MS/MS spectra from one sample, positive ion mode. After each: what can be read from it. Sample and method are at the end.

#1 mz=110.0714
• '56.0496','100' C3H6N+ loss of C2H2N2
• '93.0457','58'
• '83.0609','47' C4H7N2+ loss of HCN
• '82.0505','43'
• '81.0446','37' C4H5N2+ loss of CH3N
• '69.0428','17'
• '43.0410','17'
• '82.0623','16'
• '65.0380','11'
Result: C5H8N3+; most likely C5H7N3 as [M+H]+. No structure assigned. It comes off at 40.8 min.

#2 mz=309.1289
• '130.0495','100' C5H8NO3+
• '208.0598','99' C10H10NO4+
• '225.0863','77' C10H13N2O4+ loss of CH8O4
• '273.1076','50' C11H17N2O6+ loss of 2 H2O
• '97.0286','50' C5H5O2+
• '238.0690','25'
• '142.0490','19' C6H8NO3+
• '81.0335','18' C5H5O+
• '237.0864','17' C11H13N2O4+ loss of H8O4
• '256.0808','17' C11H14NO6+ loss of 2 H2O + NH3
Result: C11H21N2O8+; most likely C11H20N2O8 as [M+H]+. No structure assigned. Class: Carboxylic acids and derivatives. It comes off at 39.9 min.
Possible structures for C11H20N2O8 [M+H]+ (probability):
NC(=O)CCC(NCC(=O)C(O)C(O)C(O)CO)C(=O)O (0.45)
NC(=O)CCC(NC(C=O)C(O)C(O)C(O)CO)C(=O)O (in silico) (0.03)
not listed (0.52)

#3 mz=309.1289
• '97.0279','100' C5H5O2+
• '225.0867','95' C10H13N2O4+ loss of CH8O4
• '208.0591','82' C10H10NO4+
• '273.1083','77' C11H17N2O6+ loss of 2 H2O
• '130.0496','65' C5H8NO3+
• '81.0336','61' C5H5O+
• '136.0754','34' C8H10NO+
• '96.0423','32'
• '256.0838','31'
• '86.0604','26' C4H8NO+
Result: C11H21N2O8+; most likely C11H20N2O8 as [M+H]+. No structure assigned. Class: Carboxylic acids and derivatives. It comes off at 40.5 min.
Possible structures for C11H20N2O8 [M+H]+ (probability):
NC(=O)CCC(NCC(=O)C(O)C(O)C(O)CO)C(=O)O (0.45)
NC(=O)CCC(NC(C=O)C(O)C(O)C(O)CO)C(=O)O (in silico) (0.03)
not listed (0.52)

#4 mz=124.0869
• '124.0859','100' precursor
• '83.0602','87' C4H7N2+ loss of C2H3N
• '42.0344','56' C2H4N+ loss of C4H6N2
• '84.0428','14'
• '107.0617','13'
• '81.0696','9'
• '80.0492','6' C5H6N+ loss of CH4N2
• '66.0315','5'
• '106.0637','3'
• '81.0839','2'
Result: Composition C6H10N3+; not identified further. It comes off at 39.9 min.

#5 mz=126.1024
• '96.0686','100'
• '109.0750','66' C6H9N2+ loss of NH3
• '56.0499','28' C3H6N+ loss of C3H6N2
• '97.0755','27' C5H9N2+ loss of CH3N
• '95.0591','15'
• '44.0139','10'
• '82.0523','9'
• '70.0628','8'
• '57.0429','4'
• '126.1021','3' precursor
Result: Level 2: 3-methylhistamine | C6H11N3 | [M+H]+ | Cn1cncc1CCN. Class: Organoheterocyclic compounds > Azoles. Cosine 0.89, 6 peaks. It comes off at 40.8 min.

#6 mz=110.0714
• '83.0604','100' C4H7N2+ loss of HCN
• '56.0498','66' C3H6N+ loss of C2H2N2
• '93.0451','51' C5H5N2+ loss of NH3
• '110.0710','22' precursor
• '81.0450','20' C4H5N2+ loss of CH3N
• '66.0347','18' C4H4N+ loss of CH4N2
• '82.0540','18'
• '54.0338','8' C3H4N+ loss of C2H4N2
Result: C5H8N3+; most likely C5H7N3 as [M+H]+. No structure assigned. It comes off at 40.2 min.
Possible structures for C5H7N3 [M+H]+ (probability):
2-(1H-imidazol-5-yl)ethenamine, NC=Cc1cnc[nH]1 (0.07)
3,4-diaminopyridine, N=c1cc[nH]cc1N (0.04)
not listed (0.89)

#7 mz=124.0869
• '124.0872','100' precursor
• '42.0343','37' C2H4N+ loss of C4H6N2
• '83.0606','21' C4H7N2+ loss of C2H3N
• '66.0343','12' C4H4N+ loss of C2H6N2
• '107.0593','8' C6H7N2+ loss of NH3
• '96.0469','2'
• '109.0527','2'
• '55.0096','2'
Result: Composition C6H10N3+; not identified further. It comes off at 40.4 min.

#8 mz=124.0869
• '124.0869','100' precursor
• '42.0345','47' C2H4N+ loss of C4H6N2
• '83.0600','34' C4H7N2+ loss of C2H3N
• '107.0603','30' C6H7N2+ loss of NH3
• '68.0585','6'
• '79.0544','4'
• '64.9275','3'
• '42.0594','1'
• '66.0333','1'
Result: Composition C6H10N3+; not identified further. It comes off at 39.9 min.

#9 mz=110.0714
• '83.0608','100' C4H7N2+ loss of HCN
• '56.0497','71' C3H6N+ loss of C2H2N2
• '93.0450','50' C5H5N2+ loss of NH3
• '110.0682','24'
• '81.0454','12' C4H5N2+ loss of CH3N
• '66.0334','11' C4H4N+ loss of CH4N2
• '42.0346','8' C2H4N+ loss of C3H4N2
• '70.0285','5'
• '68.0582','5'
• '69.0455','4' C3H5N2+ loss of C2H3N
Result: C5H8N3+; most likely C5H7N3 as [M+H]+. No structure assigned. It comes off at 40.2 min.
Possible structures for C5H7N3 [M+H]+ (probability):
2-(1H-imidazol-5-yl)ethenamine, NC=Cc1cnc[nH]1 (0.07)
3,4-diaminopyridine, N=c1cc[nH]cc1N (0.04)
not listed (0.89)

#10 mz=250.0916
• '97.0286','100' C5H5O2+
• '84.0450','80' C4H6NO+
• '88.0395','64' C3H6NO2+
• '130.0493','61' C5H8NO3+
• '106.0489','41' C3H8NO3+
• '138.0530','39'
• '72.0450','39' C3H6NO+
• '186.0768','33' C8H12NO4+ loss of CH2O2 + H2O
• '143.0569','29'
• '126.0533','29'
Result: Composition C9H16NO7+; not identified further. It comes off at 40.8 min.
Possible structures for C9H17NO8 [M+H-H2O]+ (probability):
N-(1-Deoxy-1-fructosyl)serine, O=C(O)C(CO)NCC1(O)OC(CO)C(O)C1O (0.06)
O=C(O)C(CO)NCC(=O)C(O)C(O)C(O)CO (0.05)
O=C(O)C(CO)NCC1(O)OCC(O)C(O)C1O (0.05)
O=CC(NC(CO)C(=O)O)C(O)C(O)C(O)CO (in silico) (0.03)
not listed (0.81)

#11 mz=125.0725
• '42.0344','100' C2H4N+ loss of C4H5NO
• '84.0447','83' C4H6NO+ loss of C2H3N
• '59.0606','9' C2H7N2+ loss of C4H2O
• '69.0429','7'
• '109.0709','6'
• '83.0596','6' C4H7N2+ loss of C2H2O
Result: Composition C6H9N2O+; not identified further. It comes off at 40.3 min.

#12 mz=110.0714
• '110.0712','100' precursor
• '83.0594','90' C4H7N2+ loss of HCN
• '56.0499','76' C3H6N+ loss of C2H2N2
• '93.0450','37' C5H5N2+ loss of NH3
• '41.0385','34' C3H5+ loss of C2H3N3
• '66.0336','29' C4H4N+ loss of CH4N2
• '82.0522','21'
• '81.0440','11' C4H5N2+ loss of CH3N
• '64.9972','5'
• '83.0920','3'
Result: C5H8N3+; most likely C5H7N3 as [M+H]+. No structure assigned. It comes off at 40.9 min.
Possible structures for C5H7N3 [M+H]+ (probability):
2-(1H-imidazol-5-yl)ethenamine, NC=Cc1cnc[nH]1 (0.06)
3,4-diaminopyridine, N=c1cc[nH]cc1N (0.04)
not listed (0.90)

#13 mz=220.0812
• '97.0280','100' C5H5O2+
• '112.0375','75'
• '42.0342','74' C2H4N+
• '126.0559','65'
• '88.0394','55' C3H6NO2+
• '56.0500','38' C3H6N+
• '114.0535','35'
• '55.0177','32' C3H3O+
• '60.0446','31' C2H6NO+
• '184.0596','29' C8H10NO4+ loss of 2 H2O
Result: Composition C8H14NO6+; not identified further. It comes off at 40.5 min.

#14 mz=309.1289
• '225.0869','100' C10H13N2O4+ loss of CH8O4
• '208.0592','92' C10H10NO4+
• '130.0491','77' C5H8NO3+
• '273.1064','51' C11H17N2O6+ loss of 2 H2O
• '147.0745','42'
• '97.0280','28' C5H5O2+
• '209.0914','27' C10H13N2O3+
• '114.0539','27' C5H8NO2+
• '81.0325','24' C5H5O+
• '142.0491','23' C6H8NO3+
Result: C11H21N2O8+; most likely C11H20N2O8 as [M+H]+. No structure assigned. Class: Carboxylic acids and derivatives. It comes off at 40.5 min.
Possible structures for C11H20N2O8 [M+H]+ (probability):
NC(=O)CCC(NCC(=O)C(O)C(O)C(O)CO)C(=O)O (0.45)
NC(=O)CCC(NC(C=O)C(O)C(O)C(O)CO)C(=O)O (in silico) (0.03)
not listed (0.52)

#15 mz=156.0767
• '110.0710','100' C5H8N3+ loss of CH2O2
• '82.0279','32'
• '93.0421','29'
• '111.0555','17'
• '83.0614','17'
• '82.0540','14'
• '70.0284','4'
• '56.0512','2'
Result: Formula C6H9N3O2, ion [M+H]+. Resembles histidine (NC(Cc1c[nH]cn1)C(=O)O) but not peak for peak; possibly an isomer. Compound class: Carboxylic acids and derivatives. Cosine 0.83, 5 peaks. It comes off at 40.4 min.

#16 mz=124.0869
• '124.0875','100' precursor
• '42.0346','71' C2H4N+ loss of C4H6N2
• '83.0608','60' C4H7N2+ loss of C2H3N
• '96.0554','17' C4H6N3+ loss of C2H4
• '44.0218','17'
• '66.0342','14' C4H4N+ loss of C2H6N2
• '69.0690','12' C5H9+ loss of CHN3
• '82.0650','11' C5H8N+ loss of CH2N2
• '97.0725','5'
• '56.0479','4'
Result: Composition C6H10N3+; not identified further. It comes off at 40.5 min.

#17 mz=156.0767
• '110.0711','100' C5H8N3+ histidine immonium
• '83.0607','53' C4H7N2+ from *Cc1c[nH]cn1
• '93.0439','43' C5H5N2+ loss of CH5NO2
• '81.0454','34' C4H5N2+ from *Cc1c[nH]cn1
• '57.0324','18'
• '82.0521','15'
• '51.9392','12'
• '95.0604','9' C5H7N2+ loss of CH3NO2
Result: Putatively histidine (C6H9N3O2, [M+H]+): O=C(O)C(N)Cc1c[nH]cn1. (Organic acids and derivatives / Carboxylic acids and derivatives). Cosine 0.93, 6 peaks. It comes off at 40.3 min.

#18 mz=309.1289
• '130.0494','100' C5H8NO3+
• '208.0595','94' C10H10NO4+
• '225.0857','81' C10H13N2O4+ loss of CH8O4
• '97.0288','59' C5H5O2+
• '273.1067','52' C11H17N2O6+ loss of 2 H2O
• '84.0452','25' C4H6NO+
• '209.0908','24' C10H13N2O3+
• '238.0706','20' C11H12NO5+ loss of H9NO3
• '226.0722','19'
• '192.0639','18'
Result: C11H21N2O8+; most likely C11H20N2O8 as [M+H]+. No structure assigned. Class: Carboxylic acids and derivatives. It comes off at 40.0 min.
Possible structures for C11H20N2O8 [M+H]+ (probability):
NC(=O)CCC(NCC(=O)C(O)C(O)C(O)CO)C(=O)O (0.45)
NC(=O)CCC(NC(C=O)C(O)C(O)C(O)CO)C(=O)O (in silico) (0.03)
not listed (0.52)

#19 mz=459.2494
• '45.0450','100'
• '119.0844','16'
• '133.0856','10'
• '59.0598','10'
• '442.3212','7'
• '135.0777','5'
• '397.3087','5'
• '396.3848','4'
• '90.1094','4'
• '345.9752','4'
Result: No annotation. It comes off at 39.7 min.

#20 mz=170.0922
• '96.0688','100'
• '109.0759','35' C6H9N2+ loss of CH3NO2
• '97.0756','19' C5H9N2+ loss of C2H3NO2
• '83.0615','8'
• '126.1033','5' C6H12N3+ loss of CO2
• '68.0492','5' C4H6N+
• '170.0921','5' precursor
• '95.0611','4' C5H7N2+ loss of C2H5NO2
• '72.0454','4'
• '82.0638','4'
Result: [M+H]+ of 3-methylhistidine (C7H11N3O2); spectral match. Cn1cncc1CC(N)C(=O)O Alternative with the same formula: 1-Methyl-L-histidine (Cn1cnc(CC(N)C(=O)O)c1). Belongs to Carboxylic acids and derivatives. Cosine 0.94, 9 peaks. It comes off at 40.6 min.

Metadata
Species: Homo sapiens
Instrument: 6545 Q-TOF LC/MS
Dose: 12 uL injection
Study: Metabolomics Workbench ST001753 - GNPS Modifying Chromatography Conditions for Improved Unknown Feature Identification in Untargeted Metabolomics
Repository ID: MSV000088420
